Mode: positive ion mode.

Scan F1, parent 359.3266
55.0548 2
69.0702 4
72.0811 52 C4H10N+
73.0653 3
81.0701 12 C6H9+
83.0858 7 C6H11+
95.0855 12 C7H11+
97.1014 3
109.1012 4
121.1015 3
123.1163 2
147.1173 2
175.1488 2
306.2788 2
324.2895 100 C20H38NO2+
325.2941 7
341.3163 83 C20H41N2O2+
342.3007 3
359.3273 65 C20H43N2O3+ precursor
Annotation: Likely formula C20H42N2O3 ([M+H]+, ion C20H43N2O3+). Confidence 0.99. tR 4.7 min.
Structure candidates for C20H42N2O3 [M+H]+, most likely first: NCCCCNC(=O)CCCCCCCCC(O)CCCCCCO (in silico) 9% | NCCCCNC(=O)CCCCCCCC(O)CCCCCCCO (in silico) 7% | not listed 84%

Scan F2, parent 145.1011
62.9295 1
91.0542 5 C7H7+
103.0542 2 C8H7+
105.0699 11 C8H9+
115.0539 1 C9H7+
117.0699 16 C9H9+
121.9662 5
122.0193 8
128.0620 1
129.0705 3 C10H9+
130.0781 8 C10H10+•
143.0855 3
145.1012 100 C11H13+ precursor
Annotation: Ion formula C11H13+; adduct and structure open. Confidence 1.00. tR 4.7 min.

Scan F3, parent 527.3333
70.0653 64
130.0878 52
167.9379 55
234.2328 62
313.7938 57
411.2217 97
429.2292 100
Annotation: No annotation. tR 4.7 min.

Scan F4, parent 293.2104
55.0549 5 C4H7+
57.0703 5 C4H9+
67.0547 23 C5H7+
69.0702 14 C5H9+
71.0858 6 C5H11+
79.0548 8 C6H7+
81.0701 36 C6H9+
83.0856 8 C6H11+
93.0700 26 C7H9+
95.0490 28 C6H7O+
95.0856 33 C7H11+
99.0803 7 C6H11O+
105.0695 9 C8H9+
106.0295 6
107.0854 9 C8H11+
108.0807 12
109.0651 10 C7H9O+
109.1012 27 C8H13+
121.1016 6 C9H13+
133.1013 8 C10H13+
135.1168 10 C10H15+
137.0592 6 C8H9O2+
137.0966 11 C9H13O+
145.1015 9 C11H13+
149.0978 6
150.0915 7
151.1120 64 C10H15O+
159.1169 9 C12H15+
163.1117 12 C11H15O+
168.1019 56
177.1273 10 C12H17O+
275.1998 29 C18H27O2+
293.2097 100 C18H29O3+ precursor
Annotation: Ion formula C18H29O3+; adduct and structure open. Likely class: Fatty Acyls. Possibly formed in the source. Confidence 1.00. tR 4.7 min.

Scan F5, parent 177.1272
53.0708 3
55.0548 5 C4H7+
79.0545 5 C6H7+
81.0701 17 C6H9+
83.0859 7 C6H11+
89.0386 5 C7H5+
91.0543 9 C7H7+
93.0701 41 C7H9+
95.0855 35 C7H11+
105.0700 10 C8H9+
106.0408 6
107.0855 56 C8H11+
109.1011 7 C8H13+
117.0335 5
119.0486 5 C8H7O+
119.0856 7 C9H11+
121.0647 8 C8H9O+
121.1011 68 C9H13+
131.0856 25 C10H11+
133.1008 7 C10H13+
135.1167 23 C10H15+
145.0286 42
149.0600 7
149.1327 8 C11H17+
159.0811 6
159.1173 31 C12H15+
177.1274 100 C12H17O+ precursor
Annotation: Ion formula C12H17O+; adduct and structure open. Confidence 1.00. tR 4.7 min.

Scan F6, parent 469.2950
81.0702 29 C6H9+
93.0700 23 C7H9+
95.0855 43 C7H11+
105.0700 35 C8H9+
107.0855 49 C8H11+
109.1014 25 C8H13+
119.0856 67 C9H11+
121.1011 38 C9H13+
131.0854 36 C10H11+
133.1013 64 C10H13+
135.1165 24 C10H15+
145.1012 76 C11H13+
147.1167 49 C11H15+
157.1012 50 C12H13+
159.1169 91 C12H15+
161.1325 92 C12H17+
163.1483 18 C12H19+
171.1168 43 C13H15+
173.1325 100 C13H17+
175.1485 20 C13H19+
185.1326 72 C14H17+
187.1480 90 C14H19+
191.1428 19 C13H19O+
199.1479 62 C15H19+
201.1274 19 C14H17O+
201.1637 31 C15H21+
217.1227 26 C14H17O2+
219.1379 19 C14H19O2+
231.1378 35 C15H19O2+
233.1540 37 C15H21O2+
245.1537 37 C16H21O2+
259.1690 19 C17H23O2+
285.1844 20 C19H25O2+
405.2777 24 C28H37O2+
423.2899 37 C28H39O3+
469.2932 70 C29H41O5+ precursor
Annotation: Ion formula C29H41O5+; adduct and structure open. Confidence 0.99. tR 4.7 min.

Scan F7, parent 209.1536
57.0339 46 C3H5O+
67.0546 9 C5H7+
69.0701 9 C5H9+
71.0494 6 C4H7O+
79.0546 6 C6H7+
81.0701 30 C6H9+
85.0652 9 C5H9O+
93.0700 32 C7H9+
95.0499 6 C6H7O+
95.0855 37 C7H11+
107.0857 43 C8H11+
109.1012 61 C8H13+
111.0802 6 C7H11O+
113.0594 7 C6H9O2+
119.0857 17 C9H11+
121.0651 9 C8H9O+
121.1012 21 C9H13+
131.0861 6 C10H11+
133.1008 10 C10H13+
135.1166 51 C10H15+
137.0959 39 C9H13O+
144.0550 5
145.1015 6 C11H13+
149.0599 8
149.0958 11 C10H13O+
149.1327 30 C11H17+
153.1272 6 C10H17O+
155.8514 4
163.1484 26 C12H19+
167.1429 5 C11H19O+
170.1199 5
173.1331 21 C13H17+
174.8088 5
179.0852 6
191.1432 72 C13H19O+
209.1539 100 C13H21O2+ precursor
Annotation: Ion formula C13H21O2+; adduct and structure open. Confidence 1.00. tR 4.7 min.

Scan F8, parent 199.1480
55.0548 1 C4H7+
68.0484 2
69.0705 2 C5H9+
74.0967 23
100.0755 7
101.9728 2
107.0855 2 C8H11+
119.0860 2 C9H11+
129.0707 3 C10H9+
143.0858 19 C11H11+
156.0934 3
157.1017 34 C12H13+
158.1091 2
170.1087 4 C13H14+•
171.1168 16 C13H15+
184.1246 8 C14H16+•
199.1482 100 C15H19+ precursor
Annotation: Ion formula C15H19+; adduct and structure open. Confidence 1.00. tR 4.8 min.

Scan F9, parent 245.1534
60.0448 6
81.0699 7 C6H9+
86.0964 5
91.0544 6 C7H7+
93.0701 5 C7H9+
95.0857 6 C7H11+
105.0699 8 C8H9+
107.0857 9 C8H11+
119.0852 11 C9H11+
131.0853 9 C10H11+
143.0854 12 C11H11+
145.1011 29 C11H13+
157.1015 57 C12H13+
158.1095 7
159.1169 33 C12H15+
171.1173 20 C13H15+
172.9187 6
183.1178 8 C14H15+
185.1327 27 C14H17+
199.1478 100 C15H19+
200.1521 9
216.0274 6
217.1589 7 C15H21O+
227.1429 12 C16H19O+
227.1800 8
245.1539 68 C16H21O2+ precursor
Annotation: Ion formula C16H21O2+; adduct and structure open. Confidence 0.99. tR 4.8 min.

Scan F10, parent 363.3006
55.0547 5 C4H7+
67.0546 8 C5H7+
70.0654 48 C4H8N+
72.0811 100 C4H10N+
79.0545 6 C6H7+
81.0699 11 C6H9+
91.0544 6 C7H7+
93.0700 6 C7H9+
95.0855 17 C7H11+
98.0600 5 C5H8NO+
105.0698 4 C8H9+
107.0859 6 C8H11+
109.1011 4
117.0699 4 C9H9+
119.0855 16 C9H11+
121.1013 5 C9H13+
131.0858 15 C10H11+
133.1016 5 C10H13+
136.1117 5 C9H14N+
145.1012 5 C11H13+
147.1170 5 C11H15+
149.1328 4 C11H17+
159.0814 4
161.1322 4 C12H17+
168.1024 5 C9H14NO2+
173.0959 5 C12H13O+
173.1328 5 C13H17+
201.1636 5 C15H21+
229.1951 14 C17H25+
247.2063 4
257.1888 25
328.2639 5 C22H34NO+
345.2895 4 C22H37N2O+
346.2747 38 C22H36NO2+
347.2751 4
363.3013 65 C22H39N2O2+ precursor
Annotation: Tentative composition C22H39N2O2+. Confidence 0.76. tR 4.8 min.

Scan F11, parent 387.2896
67.0547 5 C5H7+
81.0701 17 C6H9+
93.0699 14 C7H9+
95.0856 15 C7H11+
105.0699 18 C8H9+
107.0856 16 C8H11+
109.1012 14 C8H13+
115.0753 20 C6H11O2+
119.0856 15 C9H11+
121.1014 13 C9H13+
131.0858 10 C10H11+
133.1014 17 C10H13+
135.1169 13 C10H15+
145.1012 17 C11H13+
147.1168 19 C11H15+
157.1003 6 C12H13+
159.1174 27 C12H15+
161.1328 12 C12H17+
171.1172 4 C13H15+
173.0960 5 C12H13O+
173.1333 6 C13H17+
185.1326 7 C14H17+
187.1489 11 C14H19+
199.1488 20 C15H19+
201.1640 6 C15H21+
209.1330 6 C16H17+
213.1641 20 C16H21+
227.1434 10 C16H19O+
227.1795 6 C17H23+
275.2000 17 C18H27O2+
319.2421 7 C24H31+
337.2516 16 C24H33O+
369.2404 15
369.2799 100 C25H37O2+
370.2838 12
387.2943 23
Annotation: Ion formula C25H39O3+; adduct and structure open. Likely class: Steroids and steroid derivatives. Confidence 1.00. tR 4.8 min.

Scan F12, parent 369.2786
55.0547 3 C4H7+
81.0701 16 C6H9+
93.0698 7 C7H9+
95.0854 17 C7H11+
105.0700 11 C8H9+
107.0857 15 C8H11+
109.1012 6 C8H13+
115.0754 18 C6H11O2+
119.0856 8 C9H11+
121.1011 10 C9H13+
131.0857 6 C10H11+
133.1014 12 C10H13+
135.1169 8 C10H15+
145.1014 13 C11H13+
147.1171 10 C11H15+
149.0962 5 C10H13O+
157.1013 7 C12H13+
159.1170 14 C12H15+
161.1326 9 C12H17+
173.1324 7 C13H17+
175.1120 5 C12H15O+
185.1329 7 C14H17+
187.1483 6 C14H19+
199.1485 14 C15H19+
201.1637 7 C15H21+
209.1327 7 C16H17+
211.1482 6 C16H19+
213.1640 14 C16H21+
215.1793 5 C16H23+
227.1440 12 C16H19O+
227.1790 11 C17H23+
241.1964 9
295.2408 5 C22H31+
319.2416 13 C24H31+
337.2531 13 C24H33O+
369.2795 100 C25H37O2+ precursor
Annotation: Ion formula C25H37O2+; adduct and structure open. Likely class: Steroids and steroid derivatives. Confidence 1.00. tR 4.8 min.

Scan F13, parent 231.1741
57.0706 6 C4H9+
81.0702 8 C6H9+
84.0295 5
91.0546 6 C7H7+
93.0699 10 C7H9+
95.0855 9 C7H11+
105.0699 8 C8H9+
107.0854 21 C8H11+
119.0858 18 C9H11+
121.1012 6 C9H13+
128.9406 5
131.0857 9 C10H11+
133.1013 8 C10H13+
143.0858 20 C11H11+
145.1009 21 C11H13+
147.1167 8 C11H15+
157.1015 41 C12H13+
159.1168 23 C12H15+
161.1322 8 C12H17+
171.1171 34 C13H15+
173.1326 24 C13H17+
175.1123 5 C12H15O+
175.1476 5 C13H19+
185.1324 30 C14H17+
186.9736 5
213.1640 52 C16H21+
231.1748 100 C16H23O+ precursor
Annotation: Ion formula C16H23O+; adduct and structure open. Confidence 1.00. tR 4.8 min.

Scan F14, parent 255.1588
57.0704 8 C4H9+
69.0703 2
81.0700 3
95.0855 8 C7H11+
107.0855 3
109.1012 26 C8H13+
125.0961 3
133.1017 2
135.0805 3
137.0957 3
139.0758 12 C8H11O2+
149.1326 12 C11H17+
151.1482 14 C11H19+
157.1010 2
167.1430 9 C11H19O+
191.1430 6 C13H19O+
193.1582 6 C13H21O+
195.1380 100 C12H19O2+
Annotation: Likely formula C14H22O4 ([M+H]+, ion C14H23O4+). Confidence 0.90. tR 4.8 min.

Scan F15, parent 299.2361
81.0701 13 C6H9+
85.0649 12 C5H9O+
93.0700 12 C7H9+
95.0856 20 C7H11+
105.0699 5 C8H9+
107.0855 16 C8H11+
109.1010 4 C8H13+
117.0694 4 C9H9+
119.0855 6 C9H11+
121.1013 12 C9H13+
131.0858 10 C10H11+
133.1015 20 C10H13+
135.1167 9 C10H15+
143.0852 6 C11H11+
145.1013 24 C11H13+
147.1172 12 C11H15+
149.1325 4 C11H17+
157.1013 11 C12H13+
159.1171 37 C12H15+
161.1329 9 C12H17+
163.1480 4 C12H19+
171.1158 7
173.1327 18 C13H17+
175.1479 4 C13H19+
185.1320 17 C14H17+
187.1482 14 C14H19+
197.1321 10 C15H17+
199.1482 16 C15H19+
201.1637 4 C15H21+
211.1467 7
225.1636 13 C17H21+
239.1800 8 C18H23+
241.1952 14 C18H25+
281.2259 56 C21H29+
281.2550 4
299.2365 100 C21H31O+ precursor
Annotation: Ion formula C21H31O+; adduct and structure open. Likely class: Steroids and steroid derivatives. Confidence 1.00. tR 4.8 min.
Structure candidates, most likely first: 5beta-pregnan-3,20-dione, CC(=O)C1CCC2C3CCC4CC(=O)CCC4(C)C3CCC12C as [M+H-H2O]+ 36% | CC1=CCC2=C3CCC4CC(=O)CCC4(C)C3CCC2(C)C1 as [M+H]+ 4% | C=C=C1CCC2C3CC=C4CC(O)CCC4(C)C3CCC12C as [M+H]+ 4% | not listed 56%

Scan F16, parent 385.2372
55.0548 2 C4H7+
72.0810 7
81.0702 3 C6H9+
85.0649 2 C5H9O+
95.0854 6 C7H11+
105.0700 2 C8H9+
107.0852 5 C8H11+
109.1013 6 C8H13+
119.0854 3 C9H11+
121.0648 2 C8H9O+
133.1007 2 C10H13+
145.1012 2 C11H13+
147.1170 6 C11H15+
157.1012 3 C12H13+
159.0802 2 C11H11O+
171.1175 2 C13H15+
173.0961 12 C12H13O+
181.1013 3 C14H13+
183.1167 3 C14H15+
195.1167 3 C15H15+
197.1327 2 C15H17+
207.1167 9 C16H15+
209.1325 3 C16H17+
216.1144 7 C14H16O2+•
223.1475 3 C17H19+
225.1275 3 C16H17O+
239.1418 2
266.1662 3 C19H22O+•
323.2018 5 C22H27O2+
349.2158 2 C24H29O2+
350.3055 6
367.2273 28 C24H31O3+
367.2954 4
367.3327 8
368.2293 2
385.2375 100 C24H33O4+ precursor
Annotation: Ion formula C24H33O4+; adduct and structure open. Confidence 0.97. tR 4.8 min.

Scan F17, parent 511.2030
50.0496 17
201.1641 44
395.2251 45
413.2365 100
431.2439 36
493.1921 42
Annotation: Not annotated. tR 4.8 min.

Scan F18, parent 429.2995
67.0546 14 C5H7+
81.0702 40 C6H9+
83.0854 13 C6H11+
91.9097 13
93.0700 32 C7H9+
95.0855 71 C7H11+
105.0701 34 C8H9+
107.0855 74 C8H11+
109.1014 28 C8H13+
113.0960 25 C7H13O+
119.0858 31 C9H11+
121.1014 33 C9H13+
123.1176 18 C9H15+
131.0856 19 C10H11+
133.1011 18 C10H13+
135.1171 19 C10H15+
145.1015 65 C11H13+
147.1170 100 C11H15+
149.1330 23 C11H17+
152.0681 21
153.0619 15
157.1015 18 C12H13+
159.1173 78 C12H15+
161.1328 65 C12H17+
173.1321 25 C13H17+
175.1478 19 C13H19+
185.1332 20 C14H17+
199.1481 28 C15H19+
253.1948 24 C19H25+
294.6793 15
322.9415 18
341.0443 21
411.2908 84 C27H39O3+
Annotation: Ion formula C27H41O4+; adduct and structure open. Confidence 1.00. tR 4.9 min.

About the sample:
Organism or sample type: Mus musculus
Acquired on: Q Exactive
Preparation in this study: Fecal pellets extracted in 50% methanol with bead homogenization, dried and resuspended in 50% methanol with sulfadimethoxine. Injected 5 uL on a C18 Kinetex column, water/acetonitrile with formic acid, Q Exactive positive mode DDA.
Social defeat: SD
Material: feces
Latitude and longitude as deposited: 40.10 N, 107.25 W
Treatment: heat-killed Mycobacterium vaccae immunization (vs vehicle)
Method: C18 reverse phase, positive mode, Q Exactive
Time: day 62
Strain: C57BL/6N
Setting: normal light:dark cycle
Title: ONR Primary - Stool
Keywords: GNPS, stool, sleep, metabolomics
